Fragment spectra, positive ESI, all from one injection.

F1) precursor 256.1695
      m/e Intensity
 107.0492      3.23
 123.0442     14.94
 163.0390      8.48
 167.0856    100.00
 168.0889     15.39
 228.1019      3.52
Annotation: Composition C17H22NO+; not identified further. Class: Benzene and substituted derivatives. Confidence 0.99. Observed at 3.4 min.
Assigned peaks: 167.0856 = C13H11+ (C4H11NO lost)

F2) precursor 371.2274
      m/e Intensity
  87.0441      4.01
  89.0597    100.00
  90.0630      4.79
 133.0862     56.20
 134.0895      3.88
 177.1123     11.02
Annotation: Composition C16H35O9+; not identified further. Class: Organooxygen compounds. Confidence 0.99. Observed at 2.4 min.
Assigned peaks: 177.1123 = C8H17O4+; 133.0862 = C6H13O3+; 89.0597 = C4H9O2+; 87.0441 = C4H7O2+

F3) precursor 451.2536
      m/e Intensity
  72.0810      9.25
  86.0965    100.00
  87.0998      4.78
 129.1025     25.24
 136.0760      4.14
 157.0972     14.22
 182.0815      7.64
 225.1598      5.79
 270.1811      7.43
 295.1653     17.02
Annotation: C22H35N4O6+; most likely C22H34N4O6 as [M+H]+. No structure assigned. Class: Polypeptides. Confidence 1.00. Observed at 2.6 min.
Assigned peaks: 295.1653 = C15H23N2O4+; 270.1811 = C13H24N3O3+; 225.1598 = C12H21N2O2+; 182.0815 = C9H12NO3+; 157.0972 = C7H13N2O2+; 136.0760 = C8H10NO+; 129.1025 = C6H13N2O+; 86.0965 = C5H12N+; 72.0810 = C4H10N+

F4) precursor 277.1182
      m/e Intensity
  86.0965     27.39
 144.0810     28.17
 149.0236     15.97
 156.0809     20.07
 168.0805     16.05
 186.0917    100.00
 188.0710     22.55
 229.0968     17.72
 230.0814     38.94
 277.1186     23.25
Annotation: Composition C14H17N2O4+; not identified further. Confidence 0.99. Observed at 1.6 min.
Assigned peaks: 277.1186 = C14H17N2O4+ (precursor); 230.0814 = C13H12NO3+ (CH5NO lost); 229.0968 = C13H13N2O2+ (CH4O2 lost); 188.0710 = C11H10NO2+ (C3H7NO2 lost); 186.0917 = C12H12NO+ (C2H5NO3 lost); 168.0805 = C12H10N+; 156.0809 = C11H10N+; 149.0236 = C8H5O3+; 144.0810 = C10H10N+; 86.0965 = C5H12N+

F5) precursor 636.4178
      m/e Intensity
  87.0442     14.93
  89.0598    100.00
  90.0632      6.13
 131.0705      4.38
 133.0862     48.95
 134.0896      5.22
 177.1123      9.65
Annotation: C28H62NO14+; most likely C28H58O14 as [M+NH4]+. No structure assigned. Class: Organooxygen compounds. Confidence 0.94. Observed at 2.8 min.
Assigned peaks: 177.1123 = C8H17O4+; 133.0862 = C6H13O3+; 131.0705 = C6H11O3+; 89.0598 = C4H9O2+; 87.0442 = C4H7O2+
Candidates for C28H58O14 [M+NH4]+, with the chance of each: CCOCCOCCOCCOCCOCCOCCOCCOCCOCCOCCOCCOCCOCCO (19%); OCCOCCOCCOCCOCCOCCOCCCCOCCOCCOCCOCCOCCOCCO (in silico) (13%); something else (68%)

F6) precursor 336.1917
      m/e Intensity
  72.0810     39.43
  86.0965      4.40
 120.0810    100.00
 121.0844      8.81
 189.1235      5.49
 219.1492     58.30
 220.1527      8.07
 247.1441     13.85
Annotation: C17H26N3O4+; most likely C17H25N3O4 as [M+H]+. No structure assigned. Confidence 1.00. Observed at 1.9 min.
Assigned peaks: 247.1441 = C14H19N2O2+ (C3H7NO2 lost); 219.1492 = C13H19N2O+; 189.1235 = C8H17N2O3+; 120.0810 = C8H10N+; 86.0965 = C5H12N+; 72.0810 = C4H10N+
Candidates for C17H25N3O4 [M+H]+, with the chance of each: Phe-Val-Ala, CC(NC(=O)C(NC(=O)C(N)Cc1ccccc1)C(C)C)C(=O)O (45%); Phe-Ala-Val, CC(NC(=O)C(N)Cc1ccccc1)C(=O)NC(C(=O)O)C(C)C (8%); something else (47%)

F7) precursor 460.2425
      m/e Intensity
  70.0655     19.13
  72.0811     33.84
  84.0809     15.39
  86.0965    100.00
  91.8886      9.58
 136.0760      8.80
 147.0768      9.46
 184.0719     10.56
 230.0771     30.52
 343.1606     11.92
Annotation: C19H34N5O8+; most likely C19H33N5O8 as [M+H]+. No structure assigned. Class: Polypeptides. Confidence 0.95. Observed at 2.2 min.
Assigned peaks: 343.1606 = C14H23N4O6+; 230.0771 = C8H12N3O5+; 184.0719 = C7H10N3O3+; 147.0768 = C5H11N2O3+; 136.0760 = C8H10NO+; 86.0965 = C5H12N+; 84.0809 = C5H10N+; 72.0811 = C4H10N+; 70.0655 = C4H8N+

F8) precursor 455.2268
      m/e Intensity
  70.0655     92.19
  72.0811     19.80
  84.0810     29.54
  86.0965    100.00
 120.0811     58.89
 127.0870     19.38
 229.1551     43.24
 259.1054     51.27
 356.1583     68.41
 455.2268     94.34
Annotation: C22H32N4NaO5+; most likely C22H32N4O5 as [M+Na]+. No structure assigned. Class: Polypeptides. Another ion of the same compound would help confirm this. Confidence 0.92. Observed at 2.7 min.
Assigned peaks: 455.2268 = C22H32N4NaO5+ (precursor); 356.1583 = C17H23N3NaO4+ (C5H9NO lost); 259.1054 = C12H16N2NaO3+; 229.1551 = C11H21N2O3+; 127.0870 = C6H11N2O+; 120.0811 = C8H10N+; 86.0965 = C5H12N+; 84.0810 = C5H10N+; 72.0811 = C4H10N+; 70.0655 = C4H8N+

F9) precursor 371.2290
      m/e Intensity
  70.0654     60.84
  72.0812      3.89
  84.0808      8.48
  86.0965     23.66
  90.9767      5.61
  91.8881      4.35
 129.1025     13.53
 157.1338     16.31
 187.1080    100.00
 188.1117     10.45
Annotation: C17H31N4O5+; most likely C17H30N4O5 as [M+H]+. No structure assigned. Class: Polypeptides. Confidence 0.99. Observed at 1.4 min.
Assigned peaks: 187.1080 = C8H15N2O3+; 157.1338 = C8H17N2O+; 129.1025 = C6H13N2O+; 86.0965 = C5H12N+; 84.0808 = C5H10N+; 70.0654 = C4H8N+

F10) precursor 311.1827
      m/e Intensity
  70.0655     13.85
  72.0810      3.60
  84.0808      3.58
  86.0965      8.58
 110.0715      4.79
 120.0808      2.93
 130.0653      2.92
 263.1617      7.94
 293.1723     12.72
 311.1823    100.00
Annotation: Level 4: C13H23N6O3+. Observed at 2.5 min.
Assigned peaks: 311.1823 = C13H23N6O3+ (precursor); 293.1723 = C13H21N6O2+ (H2O lost); 263.1617 = C12H19N6O+ (CH4O2 lost); 130.0653 = C9H8N+; 120.0808 = C8H10N+; 110.0715 = C5H8N3+; 86.0965 = C5H12N+; 84.0808 = C5H10N+; 72.0810 = C4H10N+; 70.0655 = C4H8N+

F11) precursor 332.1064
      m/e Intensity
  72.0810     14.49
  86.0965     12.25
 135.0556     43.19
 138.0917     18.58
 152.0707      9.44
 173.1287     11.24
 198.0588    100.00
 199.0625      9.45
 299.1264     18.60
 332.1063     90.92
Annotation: C16H18N3O3S+; most likely C16H17N3O3S as [M+H]+. No structure assigned. Class: Benzimidazoles. Confidence 0.96. Observed at 2.3 min.
Assigned peaks: 332.1063 = C16H18N3O3S+ (precursor); 299.1264 = C16H17N3O3+•; 198.0588 = C9H12NO2S+; 152.0707 = C8H10NO2+; 138.0917 = C8H12NO+; 135.0556 = C7H7N2O+; 86.0965 = C5H12N+; 72.0810 = C4H10N+
Candidates for C16H17N3O3S [M+H]+, with the chance of each: COc1c(CO)cnc(CSc2nc3ccc(O)cc3[nH]2)c1C (in silico) (15%); COc1c(C)cnc(CSc2nc3ccc(O)cc3[nH]2)c1OC (8%); something else (77%)

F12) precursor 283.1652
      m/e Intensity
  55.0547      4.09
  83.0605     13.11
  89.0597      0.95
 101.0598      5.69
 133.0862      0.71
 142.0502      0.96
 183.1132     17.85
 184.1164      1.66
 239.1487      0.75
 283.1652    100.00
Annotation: Ion formula probably C14H23N2O4+. Confidence 0.62. Observed at 1.0 min.
Assigned peaks: 283.1652 = C14H23N2O4+ (precursor); 183.1132 = C9H15N2O2+; 142.0502 = C6H8NO3+; 101.0598 = C5H9O2+; 83.0605 = C4H7N2+; 55.0547 = C4H7+
Candidates for C14H23N2O4 [M]+, with the chance of each: Cc1n(CCCCC(=O)O)cc[n+]1CCCCC(=O)O (in silico) (16%); something else (84%)

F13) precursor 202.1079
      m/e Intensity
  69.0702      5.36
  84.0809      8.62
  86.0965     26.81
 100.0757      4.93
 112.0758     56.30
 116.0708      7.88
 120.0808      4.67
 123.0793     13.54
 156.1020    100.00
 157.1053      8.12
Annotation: Composition C9H16NO4+; not identified further. Class: Carboxylic acids and derivatives. Confidence 0.99. Observed at 0.8 min.
Assigned peaks: 156.1020 = C8H14NO2+ (CH2O2 lost); 120.0808 = C8H10N+ (CH6O4 lost); 116.0708 = C5H10NO2+ (C4H6O2 lost); 112.0758 = C6H10NO+ (C3H6O3 lost); 100.0757 = C5H10NO+; 86.0965 = C5H12N+; 84.0809 = C5H10N+; 69.0702 = C5H9+

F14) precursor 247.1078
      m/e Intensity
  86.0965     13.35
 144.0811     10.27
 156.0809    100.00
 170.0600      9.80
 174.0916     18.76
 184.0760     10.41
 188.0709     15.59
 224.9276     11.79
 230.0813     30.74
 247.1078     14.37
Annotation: C13H15N2O3+; most likely C13H14N2O3 as [M+H]+. No structure assigned. Confidence 0.94. Observed at 1.7 min.
Assigned peaks: 247.1078 = C13H15N2O3+ (precursor); 230.0813 = C13H12NO3+ (NH3 lost); 188.0709 = C11H10NO2+ (C2H5NO lost); 184.0760 = C12H10NO+ (CH5NO2 lost); 174.0916 = C11H12NO+ (C2H3NO2 lost); 170.0600 = C11H8NO+ (C2H7NO2 lost); 156.0809 = C11H10N+ (C2H5NO3 lost); 144.0811 = C10H10N+
Candidates for C13H14N2O3 [M+H]+, with the chance of each: O=C(O)C1Cc2c([nH]c3ccccc23)C(CO)N1 (43%); 2-amino-5-(1H-indol-3-yl)-4-oxopentanoic acid, NC(CC(=O)Cc1c[nH]c2ccccc12)C(=O)O (4%); something else (53%)

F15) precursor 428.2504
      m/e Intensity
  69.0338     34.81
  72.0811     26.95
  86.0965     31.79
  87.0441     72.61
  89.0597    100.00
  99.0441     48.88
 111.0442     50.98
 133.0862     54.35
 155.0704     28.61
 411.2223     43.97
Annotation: Composition C18H38NO10+; not identified further. Confidence 0.94. Observed at 2.4 min.
Assigned peaks: 411.2223 = C18H35O10+ (NH3 lost); 155.0704 = C8H11O3+; 133.0862 = C6H13O3+; 111.0442 = C6H7O2+; 99.0441 = C5H7O2+; 89.0597 = C4H9O2+; 87.0441 = C4H7O2+; 69.0338 = C4H5O+

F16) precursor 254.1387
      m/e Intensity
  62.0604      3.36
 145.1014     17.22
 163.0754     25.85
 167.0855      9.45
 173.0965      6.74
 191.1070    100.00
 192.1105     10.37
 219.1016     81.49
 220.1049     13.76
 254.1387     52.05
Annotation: [M+NH4]+ of C13H16O4: Ibuprofen carboxy acid, CC(Cc1ccc(C(C)C(=O)O)cc1)C(=O)O. Class: Phenylpropanoic acids. Confidence 0.91. Observed at 3.5 min.
Assigned peaks: 254.1387 = C13H20NO4+ (precursor); 219.1016 = C13H15O3+ (H2O + NH3 lost); 191.1070 = C12H15O2+ (CH5NO2 lost); 173.0965 = C12H13O+ (CH7NO3 lost); 163.0754 = C10H11O2+ (C3H9NO2 lost); 145.1014 = C11H13+
Candidates for C13H16O4 [M+NH4]+, with the chance of each: Ibuprofen carboxy acid, CC(Cc1ccc(C(C)C(=O)O)cc1)C(=O)O (91%); something else (9%)

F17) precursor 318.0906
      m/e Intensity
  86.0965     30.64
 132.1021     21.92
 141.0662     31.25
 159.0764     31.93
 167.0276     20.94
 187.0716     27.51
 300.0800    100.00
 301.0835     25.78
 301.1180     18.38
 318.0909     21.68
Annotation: C15H16N3O3S+; most likely C15H15N3O3S as [M+H]+. No structure assigned. Confidence 0.94. Observed at 0.8 min.
Assigned peaks: 318.0909 = C15H16N3O3S+ (precursor); 300.0800 = C15H14N3O2S+ (H2O lost); 167.0276 = C7H7N2OS+; 159.0764 = C6H11N2O3+; 141.0662 = C6H9N2O2+

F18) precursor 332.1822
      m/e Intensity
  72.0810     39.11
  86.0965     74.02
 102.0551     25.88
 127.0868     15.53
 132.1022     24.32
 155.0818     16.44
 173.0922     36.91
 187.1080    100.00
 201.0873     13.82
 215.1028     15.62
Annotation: C14H26N3O6+; most likely C14H25N3O6 as [M+H]+. No structure assigned. Confidence 0.98. Observed at 0.9 min.
Assigned peaks: 215.1028 = C9H15N2O4+; 201.0873 = C8H13N2O4+; 187.1080 = C8H15N2O3+; 173.0922 = C7H13N2O3+; 155.0818 = C7H11N2O2+; 132.1022 = C6H14NO2+; 127.0868 = C6H11N2O+; 102.0551 = C4H8NO2+; 86.0965 = C5H12N+; 72.0810 = C4H10N+
Candidates for C14H25N3O6 [M+H]+, with the chance of each: Asp-Val-Val, CC(C)C(NC(=O)C(NC(=O)C(N)CC(=O)O)C(C)C)C(=O)O (15%); something else (85%)

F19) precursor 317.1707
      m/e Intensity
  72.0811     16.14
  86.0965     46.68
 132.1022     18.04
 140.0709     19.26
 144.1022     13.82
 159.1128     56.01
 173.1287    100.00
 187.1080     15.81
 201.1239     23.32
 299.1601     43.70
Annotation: C14H25N2O6+; most likely C14H24N2O6 as [M+H]+. No structure assigned. Class: Carboxylic acids and derivatives. Confidence 0.85. Observed at 2.1 min.
Assigned peaks: 299.1601 = C14H23N2O5+ (H2O lost); 201.1239 = C9H17N2O3+; 187.1080 = C8H15N2O3+; 173.1287 = C8H17N2O2+; 159.1128 = C7H15N2O2+; 144.1022 = C7H14NO2+; 140.0709 = C7H10NO2+; 132.1022 = C6H14NO2+; 86.0965 = C5H12N+; 72.0811 = C4H10N+

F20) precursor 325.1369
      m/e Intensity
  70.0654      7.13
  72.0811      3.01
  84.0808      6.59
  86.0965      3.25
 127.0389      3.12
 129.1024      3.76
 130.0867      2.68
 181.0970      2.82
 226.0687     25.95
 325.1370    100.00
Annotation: Composition C13H22N2NaO6+; not identified further. Another ion of the same compound would help confirm this. Confidence 0.97. Observed at 0.7 min.
Assigned peaks: 325.1370 = C13H22N2NaO6+ (precursor); 226.0687 = C8H13NNaO5+ (C5H9NO lost); 181.0970 = C9H13N2O2+; 130.0867 = C6H12NO2+; 129.1024 = C6H13N2O+; 127.0389 = C6H7O3+; 86.0965 = C5H12N+; 84.0808 = C5H10N+; 72.0811 = C4H10N+; 70.0654 = C4H8N+

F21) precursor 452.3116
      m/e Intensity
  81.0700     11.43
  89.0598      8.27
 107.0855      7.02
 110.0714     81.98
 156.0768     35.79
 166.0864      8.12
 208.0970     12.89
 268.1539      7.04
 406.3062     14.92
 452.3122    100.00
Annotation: Ion formula probably C24H42N3O5+. Confidence 0.75. Observed at 3.5 min.
Assigned peaks: 452.3122 = C24H42N3O5+ (precursor); 406.3062 = C23H40N3O3+ (CH2O2 lost); 268.1539 = C14H22NO4+; 208.0970 = C11H14NO3+; 166.0864 = C9H12NO2+; 156.0768 = C6H10N3O2+; 110.0714 = C5H8N3+; 107.0855 = C8H11+; 81.0700 = C6H9+
Candidates for C24H41N3O5 [M+H]+, with the chance of each: O=C(O)CCCCCCCCCCCCCCCCC(=O)NC(Cc1cnc[nH]1)C(=O)O (in silico) (22%); something else (78%)

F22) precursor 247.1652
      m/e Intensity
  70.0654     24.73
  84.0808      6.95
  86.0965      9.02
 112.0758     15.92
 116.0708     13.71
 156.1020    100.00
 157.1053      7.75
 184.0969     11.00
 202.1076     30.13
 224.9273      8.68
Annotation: Composition C11H23N2O4+; not identified further. Class: Carboxylic acids and derivatives. Confidence 0.98. Observed at 0.8 min.
Assigned peaks: 202.1076 = C9H16NO4+ (C2H7N lost); 184.0969 = C9H14NO3+ (C2H9NO lost); 156.1020 = C8H14NO2+ (C3H9NO2 lost); 116.0708 = C5H10NO2+; 112.0758 = C6H10NO+; 86.0965 = C5H12N+; 84.0808 = C5H10N+; 70.0654 = C4H8N+

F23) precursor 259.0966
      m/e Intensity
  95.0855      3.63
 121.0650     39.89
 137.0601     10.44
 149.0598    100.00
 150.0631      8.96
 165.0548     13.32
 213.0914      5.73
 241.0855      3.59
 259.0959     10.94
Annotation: Composition C15H15O4+; not identified further. Confidence 1.00. Observed at 4.0 min.
Assigned peaks: 259.0959 = C15H15O4+ (precursor); 213.0914 = C14H13O2+ (CH2O2 lost); 165.0548 = C9H9O3+ (C6H6O lost); 149.0598 = C9H9O2+; 137.0601 = C8H9O2+; 121.0650 = C8H9O+

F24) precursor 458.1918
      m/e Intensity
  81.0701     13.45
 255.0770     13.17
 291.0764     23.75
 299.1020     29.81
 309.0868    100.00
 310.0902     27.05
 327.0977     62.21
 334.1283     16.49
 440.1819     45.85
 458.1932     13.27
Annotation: C23H28N3O7+; most likely C23H27N3O7 as [M+H]+. No structure assigned. Confidence 0.92. Observed at 3.9 min.
Assigned peaks: 458.1932 = C23H28N3O7+ (precursor); 440.1819 = C23H26N3O6+ (H2O lost); 334.1283 = C17H20NO6+; 327.0977 = C17H15N2O5+; 309.0868 = C17H13N2O4+; 299.1020 = C16H15N2O4+; 255.0770 = C14H11N2O3+; 81.0701 = C6H9+

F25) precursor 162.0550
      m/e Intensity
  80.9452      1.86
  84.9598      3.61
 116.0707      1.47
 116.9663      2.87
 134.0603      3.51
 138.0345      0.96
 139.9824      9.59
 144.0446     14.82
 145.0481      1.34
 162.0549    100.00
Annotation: C9H8NO2+; most likely C9H7NO2 as [M+H]+. No structure assigned. Confidence 0.96. Observed at 0.7 min.
Assigned peaks: 162.0549 = C9H8NO2+ (precursor); 144.0446 = C9H6NO+ (H2O lost); 134.0603 = C8H8NO+ (CO lost)

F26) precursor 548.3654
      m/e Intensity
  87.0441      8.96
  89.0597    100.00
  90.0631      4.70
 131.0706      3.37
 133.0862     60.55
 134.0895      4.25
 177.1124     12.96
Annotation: C24H54NO12+; most likely C24H50O12 as [M+NH4]+. No structure assigned. Confidence 0.94. Observed at 2.7 min.
Assigned peaks: 177.1124 = C8H17O4+; 133.0862 = C6H13O3+; 89.0597 = C4H9O2+; 87.0441 = C4H7O2+
Candidates for C24H50O12 [M+NH4]+, with the chance of each: CCOCCOCCOCCOCCOCCOCCOCCOCCOCCOCCOCCO (in silico) (13%); something else (87%)

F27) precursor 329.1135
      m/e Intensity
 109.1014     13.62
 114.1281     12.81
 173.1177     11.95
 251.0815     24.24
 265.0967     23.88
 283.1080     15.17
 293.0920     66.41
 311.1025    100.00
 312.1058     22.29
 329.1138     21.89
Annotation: C17H17N2O5+; most likely C17H16N2O5 as [M+H]+. No structure assigned. Confidence 0.79. Observed at 3.5 min.
Assigned peaks: 329.1138 = C17H17N2O5+ (precursor); 311.1025 = C17H15N2O4+ (H2O lost); 293.0920 = C17H13N2O3+ (2 H2O lost); 283.1080 = C16H15N2O3+ (CH2O2 lost); 265.0967 = C16H13N2O2+ (CH2O2 + H2O lost); 251.0815 = C15H11N2O2+ (C2H6O3 lost)

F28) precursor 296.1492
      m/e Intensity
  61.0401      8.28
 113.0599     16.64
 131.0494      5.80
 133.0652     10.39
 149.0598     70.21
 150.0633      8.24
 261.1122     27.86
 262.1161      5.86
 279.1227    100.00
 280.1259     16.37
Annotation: C15H22NO5+; most likely C15H18O5 as [M+NH4]+. No structure assigned. Confidence 0.97. Observed at 3.5 min.
Assigned peaks: 279.1227 = C15H19O5+ (NH3 lost); 261.1122 = C15H17O4+ (H2O + NH3 lost); 149.0598 = C9H9O2+; 133.0652 = C9H9O+; 131.0494 = C9H7O+; 113.0599 = C6H9O2+
Candidates for C15H18O5 [M+NH4]+, with the chance of each: CC(CC(=O)CC(C)c1ccc(C(=O)O)cc1)C(=O)O (in silico) (12%); something else (88%)

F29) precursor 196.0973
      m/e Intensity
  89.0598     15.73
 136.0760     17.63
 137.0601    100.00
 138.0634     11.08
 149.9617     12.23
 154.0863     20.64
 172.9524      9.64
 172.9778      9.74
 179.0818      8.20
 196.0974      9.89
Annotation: [M+H]+ of C10H13NO3: N-Acetyldopamine, CC(=O)NCCc1ccc(O)c(O)c1. Class: Phenols. Confidence 0.96. Observed at 1.1 min.
Assigned peaks: 196.0974 = C10H14NO3+ (precursor); 154.0863 = C8H12NO2+ (C2H2O lost); 137.0601 = C8H9O2+ (*CCc1ccc(O)c(O)c1); 136.0760 = C8H10NO+ (C2H4O2 lost); 89.0598 = C4H9O2+
Candidates for C10H13NO3 [M+H]+, with the chance of each: N-Acetyldopamine, CC(=O)NCCc1ccc(O)c(O)c1 (96%); something else (4%)

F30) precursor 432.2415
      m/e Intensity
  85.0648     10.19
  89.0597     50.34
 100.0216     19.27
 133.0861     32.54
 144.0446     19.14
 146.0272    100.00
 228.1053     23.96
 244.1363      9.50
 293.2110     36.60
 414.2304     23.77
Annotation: Ion formula probably C21H38NO6S+. Confidence 0.81. Observed at 3.8 min.
Assigned peaks: 414.2304 = C21H36NO5S+ (H2O lost); 293.2110 = C18H29O3+; 244.1363 = C12H22NO2S+; 228.1053 = C11H18NO2S+; 146.0272 = C5H8NO2S+; 144.0446 = C9H6NO+; 100.0216 = C4H6NS+; 85.0648 = C5H9O+

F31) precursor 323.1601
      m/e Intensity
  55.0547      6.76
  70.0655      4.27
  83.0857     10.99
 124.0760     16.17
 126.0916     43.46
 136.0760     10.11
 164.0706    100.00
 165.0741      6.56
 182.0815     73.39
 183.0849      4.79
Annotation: Composition C16H23N2O5+; not identified further. Another ion of the same compound would help confirm this. Confidence 0.94. Observed at 2.7 min.
Assigned peaks: 182.0815 = C9H12NO3+; 164.0706 = C9H10NO2+; 136.0760 = C8H10NO+; 126.0916 = C7H12NO+; 124.0760 = C7H10NO+; 83.0857 = C6H11+; 70.0655 = C4H8N+; 55.0547 = C4H7+

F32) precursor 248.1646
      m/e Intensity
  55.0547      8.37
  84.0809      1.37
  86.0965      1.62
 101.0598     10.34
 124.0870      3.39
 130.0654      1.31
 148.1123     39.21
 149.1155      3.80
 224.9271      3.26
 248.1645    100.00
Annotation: Composition C15H22NO2+; not identified further. Confidence 1.00. Observed at 2.4 min.
Assigned peaks: 248.1645 = C15H22NO2+ (precursor); 148.1123 = C10H14N+; 101.0598 = C5H9O2+; 86.0965 = C5H12N+; 55.0547 = C4H7+

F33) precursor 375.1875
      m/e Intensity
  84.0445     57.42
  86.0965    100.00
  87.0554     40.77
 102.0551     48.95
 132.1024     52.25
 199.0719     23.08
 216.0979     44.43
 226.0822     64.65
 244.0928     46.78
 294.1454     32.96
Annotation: C15H27N4O7+; most likely C15H26N4O7 as [M+H]+. No structure assigned. Confidence 0.96. Observed at 0.8 min.
Assigned peaks: 294.1454 = C14H20N3O4+ (CH7NO3 lost); 244.0928 = C9H14N3O5+; 226.0822 = C9H12N3O4+; 216.0979 = C8H14N3O4+; 199.0719 = C8H11N2O4+; 132.1024 = C6H14NO2+; 102.0551 = C4H8NO2+; 87.0554 = C3H7N2O+; 86.0965 = C5H12N+; 84.0445 = C4H6NO+
Candidates for C15H26N4O7 [M+H]+, with the chance of each: Asn-Glu-Ile, CCC(C)C(NC(=O)C(CCC(=O)O)NC(=O)C(N)CC(N)=O)C(=O)O (9%); Asn-Glu-Leu, CC(C)CC(NC(=O)C(CCC(=O)O)NC(=O)C(N)CC(N)=O)C(=O)O (6%); something else (85%)

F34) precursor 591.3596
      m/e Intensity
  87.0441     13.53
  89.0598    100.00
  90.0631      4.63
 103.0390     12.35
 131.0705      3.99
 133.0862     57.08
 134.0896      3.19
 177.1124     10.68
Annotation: HO-PEG13-OH, C26H54O14, [M+H]+, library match (level 2). SMILES C(COCCOCCOCCOCCOCCOCCOCCO)OCCOCCOCCOCCOCCO. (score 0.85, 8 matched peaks). Observed at 2.8 min.
Assigned peaks: 177.1124 = C8H17O4+ (*CCOCCOCCOCCO); 133.0862 = C6H13O3+ (*CCOCCOCCO); 131.0705 = C6H11O3+; 89.0598 = C4H9O2+ (*CCOCCO); 87.0441 = C4H7O2+

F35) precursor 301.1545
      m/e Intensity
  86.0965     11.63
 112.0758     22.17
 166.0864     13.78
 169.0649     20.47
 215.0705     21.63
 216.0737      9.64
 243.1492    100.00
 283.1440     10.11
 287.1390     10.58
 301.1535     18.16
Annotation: Composition C17H21N2O3+; not identified further. Confidence 0.92. Observed at 4.0 min.
Assigned peaks: 301.1535 = C17H21N2O3+ (precursor); 287.1390 = C16H19N2O3+ (CH2 lost); 283.1440 = C17H19N2O2+ (H2O lost); 243.1492 = C15H19N2O+ (C2H2O2 lost); 215.0705 = C13H11O3+ (C4H10N2 lost); 169.0649 = C12H9O+; 166.0864 = C9H12NO2+; 112.0758 = C6H10NO+; 86.0965 = C5H12N+

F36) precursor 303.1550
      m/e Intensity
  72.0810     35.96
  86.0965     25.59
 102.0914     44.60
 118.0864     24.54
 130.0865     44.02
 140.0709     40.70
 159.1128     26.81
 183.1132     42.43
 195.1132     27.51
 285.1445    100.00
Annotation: Composition C13H23N2O6+; not identified further. Class: Carboxylic acids and derivatives. Confidence 0.99. Observed at 0.7 min.
Assigned peaks: 285.1445 = C13H21N2O5+ (H2O lost); 195.1132 = C10H15N2O2+; 183.1132 = C9H15N2O2+; 159.1128 = C7H15N2O2+; 140.0709 = C7H10NO2+; 130.0865 = C6H12NO2+; 118.0864 = C5H12NO2+; 102.0914 = C5H12NO+; 86.0965 = C5H12N+; 72.0810 = C4H10N+

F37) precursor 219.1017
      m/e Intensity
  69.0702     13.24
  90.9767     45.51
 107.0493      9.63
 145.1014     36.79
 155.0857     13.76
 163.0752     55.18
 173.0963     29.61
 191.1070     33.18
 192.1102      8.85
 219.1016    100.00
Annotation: Composition C13H15O3+; not identified further. Confidence 1.00. Observed at 3.5 min.
Assigned peaks: 219.1016 = C13H15O3+ (precursor); 191.1070 = C12H15O2+ (CO lost); 173.0963 = C12H13O+ (CH2O2 lost); 163.0752 = C10H11O2+ (C3H4O lost); 155.0857 = C12H11+ (CH2O2 + H2O lost); 145.1014 = C11H13+ (C2H2O3 lost); 107.0493 = C7H7O+; 69.0702 = C5H9+
Candidates for C13H16O4 [M+H-H2O]+, with the chance of each: Ibuprofen carboxy acid, CC(Cc1ccc(C(C)C(=O)O)cc1)C(=O)O (30%); something else (70%)

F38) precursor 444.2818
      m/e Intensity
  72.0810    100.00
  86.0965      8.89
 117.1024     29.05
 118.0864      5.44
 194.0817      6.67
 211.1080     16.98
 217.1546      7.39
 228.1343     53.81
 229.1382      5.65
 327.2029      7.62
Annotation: C20H38N5O6+; most likely C20H37N5O6 as [M+H]+. No structure assigned. Confidence 1.00. Observed at 2.2 min.
Assigned peaks: 327.2029 = C15H27N4O4+; 228.1343 = C10H18N3O3+; 217.1546 = C10H21N2O3+; 211.1080 = C10H15N2O3+; 194.0817 = C10H12NO3+; 118.0864 = C5H12NO2+; 117.1024 = C5H13N2O+; 86.0965 = C5H12N+; 72.0810 = C4H10N+
Candidates for C20H37N5O6 [M+H]+, with the chance of each: CC(C)C(N)C(=O)NC(CCC(N)=O)C(=O)NC(C(=O)NC(C(=O)O)C(C)C)C(C)C (in silico) (17%); something else (83%)

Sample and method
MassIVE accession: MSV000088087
